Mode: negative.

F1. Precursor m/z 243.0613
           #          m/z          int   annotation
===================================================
           1     108.0542           63
           2     110.0231          391   C5H4NO2-
           3     111.0201          287
           4     112.0401          147   C5H6NO2-
           5     113.0598          111    C6H9O2-
           6     114.0508           84
           7     116.0340          111   C4H6NO3-
           8     118.0340           63
           9     118.0495          142   C4H8NO3-
          10     122.0107          107
          11     124.0090           88
          12     128.0456           96
          13     129.0577           78
          14     130.9679          106
          15     131.0788           87
          16     140.0359          170
          17     143.0506           80
          18     153.0297          999 C6H5N2O3- (C3H6O3 lost)
          19     154.0347          150
          20     155.0079           66 C5H3N2O4- (C4H8O2 lost)
          21     170.0448           84 C7H8NO4- (C2H3NO2 lost)
          22     172.0341           64
          23     183.0411          118
          24     187.0726          161
          25     195.9641           85
          26     198.0448           57
          27     203.0846          120
          28     243.0580           75  precursor
-> The ion is C9H11N2O6-. Estimated probability 1.00. Eluted at 1.2 min. Collision energy 17.

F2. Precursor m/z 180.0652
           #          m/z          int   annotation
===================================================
           1     100.0404           53 C4H6NO2- (C5H4O lost)
           2     108.9911          141
           3     110.0186           45
           4     111.0255           69
           5     113.0341           56
           6     114.0281           93
           7     114.0561          468 C5H8NO2- (C4H2O lost)
           8     116.0598           32
           9     119.0514          319
          10     120.0549           53
          11     123.0453           89
          12     124.0025          999
          13     163.0384           87 C9H7O3- (NH3 lost)
-> The ion is C9H10NO3-. Estimated probability 0.95. Eluted at 1.2 min. Collision energy 12.
Ranked candidates for C9H11NO3 [M-H]-: Tyrosine, NC(Cc1ccc(O)cc1)C(=O)O, p=0.15; o-Tyrosine, NC(Cc1ccccc1O)C(=O)O, p=0.07; N-hydroxy-3-(4-hydroxyphenyl)propanamide, O=C(CCc1ccc(O)cc1)NO, p=0.04; none of these, p=0.74

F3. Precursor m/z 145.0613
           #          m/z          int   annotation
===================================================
           1     102.0283          193
           2     127.0502          999 C5H7N2O2- (H2O lost)
           3     128.0240          363
           4     128.0429          221
           5     145.0631          195
-> Likely formula C5H10N2O3 ([M-H]-, ion C5H9N2O3-). Estimated probability 0.91. Eluted at 1.2 min. Collision energy 9.
Ranked candidates for C5H10N2O3 [M-H]-: Glutamine, NC(=O)CCC(N)C(=O)O, p=0.26; none of these, p=0.74

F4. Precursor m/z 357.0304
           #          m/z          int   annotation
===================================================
           1     124.0142          169  C4H2N3O2-
           2     167.0205          999
           3     168.0190           50
-> The ion is C10H6N8NaO6-. This ion alone may not settle the call. Estimated probability 0.92. Eluted at 1.4 min. Collision energy 26.1.

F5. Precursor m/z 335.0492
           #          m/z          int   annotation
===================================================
           1     124.0145          244  C4H2N3O2-
           2     167.0199          999  C5H3N4O3-
           3     168.0214           75
-> The ion is C10H7N8O6-. Estimated probability 0.97. Eluted at 1.4 min. Collision energy 24.

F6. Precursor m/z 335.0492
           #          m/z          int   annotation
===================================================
           1     124.0146          208  C4H2N3O2-
           2     125.0123           26
           3     167.0207          999
           4     168.0227           75
-> The ion is C10H7N8O6-. Estimated probability 0.97. Eluted at 1.6 min. Collision energy 24.

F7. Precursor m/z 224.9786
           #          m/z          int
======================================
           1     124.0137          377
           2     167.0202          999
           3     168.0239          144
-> Unassigned. Eluted at 1.6 min. Collision energy 16.

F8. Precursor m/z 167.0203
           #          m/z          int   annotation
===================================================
           1     123.9898           57
           2     124.0151          999 C4H2N3O2- (HNCO lost)
           3     125.0175           83
           4     132.8709           30
           5     167.0176          416
-> Likely formula C5H4N4O3 ([M-H]-, ion C5H3N4O3-). Estimated probability 0.97. Eluted at 1.7 min. Collision energy 10.9.
Ranked candidates for C5H4N4O3 [M-H]-: Uric acid, O=c1[nH]c(=O)c2[nH]c(O)nc2[nH]1, p=0.21; none of these, p=0.79

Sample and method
Source: Homo sapiens
MS platform: Agilent 6550 QTOF
Material: follicular fluid
Method: HILIC negative mode
Clinical group: unexplained infertility
Run details: fertility status: UI; sample source: Follicular fluid
Title: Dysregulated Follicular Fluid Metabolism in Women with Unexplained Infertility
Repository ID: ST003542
